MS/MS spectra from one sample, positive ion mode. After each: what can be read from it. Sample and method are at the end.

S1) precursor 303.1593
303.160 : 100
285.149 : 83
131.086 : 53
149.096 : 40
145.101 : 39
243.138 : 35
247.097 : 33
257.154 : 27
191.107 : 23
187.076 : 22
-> Ion formula C18H23O4+; adduct and structure open. Estimated probability 0.98. RT 450 s.
Peak assignments: 187.076 C12H11O2+; 191.107 C12H15O2+; 243.138 C16H19O2+ loss of C2H4O2; 247.097 C14H15O4+ loss of C4H8; 257.154 C17H21O2+ loss of CH2O2; 285.149 C18H21O3+ loss of H2O; 303.160 precursor

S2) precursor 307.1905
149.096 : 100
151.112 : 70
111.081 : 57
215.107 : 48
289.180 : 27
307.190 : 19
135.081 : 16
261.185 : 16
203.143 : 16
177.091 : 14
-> Ion formula C18H27O4+; adduct and structure open. Estimated probability 1.00. RT 445 s.
Peak assignments: 111.081 C7H11O+; 135.081 C9H11O+; 151.112 C10H15O+; 177.091 C11H13O2+; 203.143 C14H19O+; 261.185 C17H25O2+ loss of CH2O2; 289.180 C18H25O3+ loss of H2O; 307.190 precursor

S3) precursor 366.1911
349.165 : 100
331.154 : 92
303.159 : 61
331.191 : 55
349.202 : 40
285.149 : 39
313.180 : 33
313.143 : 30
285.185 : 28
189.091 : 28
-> C19H28NO6+; most likely C19H24O6 as [M+NH4]+. No structure assigned. Estimated probability 0.96. RT 438 s.
Peak assignments: 189.091 C12H13O2+; 285.149 C18H21O3+ loss of CH7NO3; 303.159 C18H23O4+ loss of CH5NO2; 313.143 C19H21O4+ loss of 2 H2O + NH3; 331.154 C19H23O5+ loss of H2O + NH3; 349.165 C19H25O6+ loss of NH3

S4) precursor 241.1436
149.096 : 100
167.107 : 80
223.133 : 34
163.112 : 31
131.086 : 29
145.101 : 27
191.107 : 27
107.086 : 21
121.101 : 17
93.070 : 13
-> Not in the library, but it fragments like Methyl jasmonate (CCC=CCC1C(=O)CCC1CC(=O)OC) offset by +15.9949 = +O. Ion C13H21O4+, neutral C13H20O4. The formula is firmer than the structure. RT 442 s.
Peak assignments: 93.070 C7H9+; 107.086 C8H11+; 163.112 C11H15O+ loss of C2H6O3; 167.107 C10H15O2+ loss of C3H6O2; 191.107 C12H15O2+ loss of CH6O2; 223.133 C13H19O3+ loss of H2O

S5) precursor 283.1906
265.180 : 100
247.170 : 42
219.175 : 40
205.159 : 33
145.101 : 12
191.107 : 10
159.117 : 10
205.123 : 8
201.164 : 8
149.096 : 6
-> C16H27O4+; most likely C16H26O4 as [M+H]+. No structure assigned. Estimated probability 0.97. RT 451 s.
Peak assignments: 201.164 C15H21+ loss of CH6O4; 205.123 C13H17O2+ loss of C3H10O2; 205.159 C14H21O+ loss of C2H6O3; 219.175 C15H23O+ loss of CH2O2 + H2O; 247.170 C16H23O2+ loss of 2 H2O; 265.180 C16H25O3+ loss of H2O

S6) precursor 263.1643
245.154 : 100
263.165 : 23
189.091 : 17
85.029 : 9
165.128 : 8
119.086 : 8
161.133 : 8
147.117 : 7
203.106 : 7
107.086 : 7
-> C16H23O3+; most likely C16H22O3 as [M+H]+. No structure assigned. Estimated probability 0.94. RT 438 s.
Peak assignments: 85.029 C4H5O2+; 107.086 C8H11+; 119.086 C9H11+; 147.117 C11H15+; 161.133 C12H17+; 165.128 C11H17O+ loss of C5H6O2; 189.091 C12H13O2+ loss of C4H10O; 203.106 C13H15O2+ loss of C3H8O; 245.154 C16H21O2+ loss of H2O; 263.165 precursor

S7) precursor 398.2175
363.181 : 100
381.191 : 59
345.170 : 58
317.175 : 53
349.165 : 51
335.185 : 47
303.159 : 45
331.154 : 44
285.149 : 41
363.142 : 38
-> C20H32NO7+; most likely C20H28O7 as [M+NH4]+. No structure assigned. Estimated probability 0.95. RT 440 s.
Peak assignments: 285.149 C18H21O3+; 303.159 C18H23O4+ loss of C2H9NO3; 317.175 C19H25O4+ loss of CH7NO3; 331.154 C19H23O5+ loss of CH9NO2; 335.185 C19H27O5+ loss of CH5NO2; 345.170 C20H25O5+ loss of 2 H2O + NH3; 349.165 C19H25O6+ loss of CH7NO; 363.181 C20H27O6+ loss of H2O + NH3; 381.191 C20H29O7+ loss of NH3

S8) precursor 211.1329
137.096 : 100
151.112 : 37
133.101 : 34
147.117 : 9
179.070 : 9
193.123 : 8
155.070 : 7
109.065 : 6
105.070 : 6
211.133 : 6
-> Ion formula C12H19O3+; adduct and structure open. Estimated probability 1.00. RT 437 s.
Peak assignments: 105.070 C8H9+; 109.065 C7H9O+; 137.096 C9H13O+ loss of C3H6O2; 147.117 C11H15+ loss of CH2O2 + H2O; 151.112 C10H15O+ loss of C2H4O2; 155.070 C8H11O3+ loss of C4H8; 193.123 C12H17O2+ loss of H2O; 211.133 precursor

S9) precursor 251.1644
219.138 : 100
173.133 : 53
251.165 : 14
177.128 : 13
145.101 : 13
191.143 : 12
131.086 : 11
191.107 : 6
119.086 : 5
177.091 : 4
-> C15H23O3+; most likely C15H22O3 as [M+H]+. No structure assigned. Estimated probability 0.92. RT 436 s.
Peak assignments: 119.086 C9H11+; 173.133 C13H17+ loss of C2H6O3; 177.128 C12H17O+ loss of C3H6O2; 191.107 C12H15O2+ loss of C3H8O; 191.143 C13H19O+ loss of C2H4O2; 219.138 C14H19O2+ loss of CH4O; 251.165 precursor

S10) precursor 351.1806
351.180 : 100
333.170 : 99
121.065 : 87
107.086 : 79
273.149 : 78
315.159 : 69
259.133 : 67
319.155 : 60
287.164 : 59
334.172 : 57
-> Ion formula C19H27O6+; adduct and structure open. Estimated probability 1.00. RT 439 s.
Peak assignments: 107.086 C8H11+; 121.065 C8H9O+; 259.133 C16H19O3+ loss of C3H8O3; 273.149 C17H21O3+ loss of C2H6O3; 287.164 C18H23O3+ loss of CH2O2 + H2O; 315.159 C19H23O4+ loss of 2 H2O; 319.155 C18H23O5+ loss of CH4O; 333.170 C19H25O5+ loss of H2O; 351.180 precursor

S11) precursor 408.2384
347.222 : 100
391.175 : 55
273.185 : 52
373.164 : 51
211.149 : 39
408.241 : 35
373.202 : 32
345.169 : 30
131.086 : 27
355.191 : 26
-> C22H34NO6+; most likely C22H30O6 as [M+NH4]+. No structure assigned. Estimated probability 0.94. RT 435 s.
Peak assignments: 211.149 C16H19+; 273.185 C18H25O2+; 345.169 C20H25O5+ loss of C2H9NO; 347.222 C21H31O4+ loss of CH3NO2; 355.191 C22H27O4+ loss of 2 H2O + NH3; 373.202 C22H29O5+ loss of H2O + NH3; 408.241 precursor

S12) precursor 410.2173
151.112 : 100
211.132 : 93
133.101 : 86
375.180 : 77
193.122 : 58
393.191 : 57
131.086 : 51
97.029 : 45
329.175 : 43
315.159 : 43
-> C21H32NO7+; most likely C21H28O7 as [M+NH4]+. No structure assigned. Estimated probability 0.99. RT 451 s.
Peak assignments: 97.029 C5H5O2+; 151.112 C10H15O+; 193.122 C12H17O2+; 211.132 C12H19O3+; 315.159 C19H23O4+ loss of C2H9NO3; 329.175 C20H25O4+ loss of CH7NO3; 375.180 C21H27O6+ loss of H2O + NH3; 393.191 C21H29O7+ loss of NH3

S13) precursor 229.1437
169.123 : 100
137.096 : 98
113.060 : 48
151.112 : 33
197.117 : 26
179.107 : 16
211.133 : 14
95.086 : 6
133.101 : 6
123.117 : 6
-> C12H21O4+; most likely C12H20O4 as [M+H]+. No structure assigned. Estimated probability 0.98. RT 438 s.
Peak assignments: 95.086 C7H11+; 113.060 C6H9O2+; 123.117 C9H15+; 137.096 C9H13O+ loss of C3H8O3; 151.112 C10H15O+ loss of C2H6O3; 169.123 C10H17O2+ loss of C2H4O2; 179.107 C11H15O2+ loss of CH6O2; 197.117 C11H17O3+ loss of CH4O; 211.133 C12H19O3+ loss of H2O

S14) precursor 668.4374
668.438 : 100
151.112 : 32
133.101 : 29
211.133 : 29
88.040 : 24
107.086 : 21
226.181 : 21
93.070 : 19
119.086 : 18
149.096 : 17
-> Ion formula C36H62NO10+; adduct and structure open. Estimated probability 0.92. RT 432 s.
Peak assignments: 88.040 C3H6NO2+; 93.070 C7H9+; 107.086 C8H11+; 119.086 C9H11+; 151.112 C10H15O+; 211.133 C12H19O3+; 226.181 C13H24NO2+; 668.438 precursor

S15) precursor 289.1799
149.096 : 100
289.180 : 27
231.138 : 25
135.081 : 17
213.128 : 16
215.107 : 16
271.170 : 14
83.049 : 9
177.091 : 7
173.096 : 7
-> Ion formula C18H25O3+; adduct and structure open. Estimated probability 1.00. RT 445 s.
Peak assignments: 83.049 C5H7O+; 135.081 C9H11O+; 173.096 C12H13O+; 177.091 C11H13O2+; 213.128 C15H17O+ loss of C3H8O2; 215.107 C14H15O2+ loss of C4H10O; 231.138 C15H19O2+ loss of C3H6O; 271.170 C18H23O2+ loss of H2O; 289.180 precursor

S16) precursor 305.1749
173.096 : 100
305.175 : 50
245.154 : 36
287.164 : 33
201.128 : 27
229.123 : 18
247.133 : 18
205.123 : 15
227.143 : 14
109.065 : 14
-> Ion formula C18H25O4+; adduct and structure open. Estimated probability 1.00. RT 437 s.
Peak assignments: 109.065 C7H9O+; 173.096 C12H13O+; 201.128 C14H17O+; 205.123 C13H17O2+; 227.143 C16H19O+ loss of C2H6O3; 229.123 C15H17O2+ loss of C3H8O2; 245.154 C16H21O2+ loss of C2H4O2; 247.133 C15H19O3+ loss of C3H6O; 287.164 C18H23O3+ loss of H2O; 305.175 precursor

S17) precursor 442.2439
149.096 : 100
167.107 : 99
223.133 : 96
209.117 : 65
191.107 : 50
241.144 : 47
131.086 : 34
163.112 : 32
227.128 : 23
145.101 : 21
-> C22H36NO8+; most likely C22H32O8 as [M+NH4]+. No structure assigned. Estimated probability 0.99. RT 438 s.
Peak assignments: 163.112 C11H15O+; 167.107 C10H15O2+; 191.107 C12H15O2+; 209.117 C12H17O3+; 223.133 C13H19O3+; 227.128 C12H19O4+; 241.144 C13H21O4+

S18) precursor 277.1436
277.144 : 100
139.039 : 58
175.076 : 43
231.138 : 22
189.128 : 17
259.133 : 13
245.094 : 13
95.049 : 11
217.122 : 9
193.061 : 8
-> Ion formula C16H21O4+; adduct and structure open. Estimated probability 1.00. RT 436 s.
Peak assignments: 95.049 C6H7O+; 139.039 C7H7O3+; 175.076 C11H11O2+; 189.128 C13H17O+ loss of C3H4O3; 217.122 C14H17O2+ loss of C2H4O2; 231.138 C15H19O2+ loss of CH2O2; 259.133 C16H19O3+ loss of H2O; 277.144 precursor

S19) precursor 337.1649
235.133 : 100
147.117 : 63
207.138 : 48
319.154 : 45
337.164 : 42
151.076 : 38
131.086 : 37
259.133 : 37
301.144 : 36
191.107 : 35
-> Ion formula C18H25O6+; adduct and structure open. Another ion of the same compound would help confirm this. Estimated probability 0.98. RT 439 s.
Peak assignments: 147.117 C11H15+; 151.076 C9H11O2+; 191.107 C12H15O2+; 207.138 C13H19O2+; 235.133 C14H19O3+; 259.133 C16H19O3+ loss of C2H6O3; 301.144 C18H21O4+ loss of 2 H2O; 319.154 C18H23O5+ loss of H2O; 337.164 precursor

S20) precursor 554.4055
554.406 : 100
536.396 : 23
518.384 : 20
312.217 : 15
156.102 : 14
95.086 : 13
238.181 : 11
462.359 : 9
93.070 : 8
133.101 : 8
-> C31H56NO7+; most likely C31H55NO7 as [M+H]+. No structure assigned. Estimated probability 0.82. RT 443 s.
Peak assignments: 93.070 C7H9+; 95.086 C7H11+; 156.102 C8H14NO2+; 238.181 C14H24NO2+; 312.217 C17H30NO4+; 462.359 C28H48NO4+ loss of C3H8O3; 518.384 C31H52NO5+ loss of 2 H2O; 536.396 C31H54NO6+ loss of H2O; 554.406 precursor

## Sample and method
Source given for the study: Ocean Environmental Samples
Acquired on: Q Exactive
Run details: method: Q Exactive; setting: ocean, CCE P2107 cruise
Title: 220420 CCEP2107JA EnvMetabOrbi
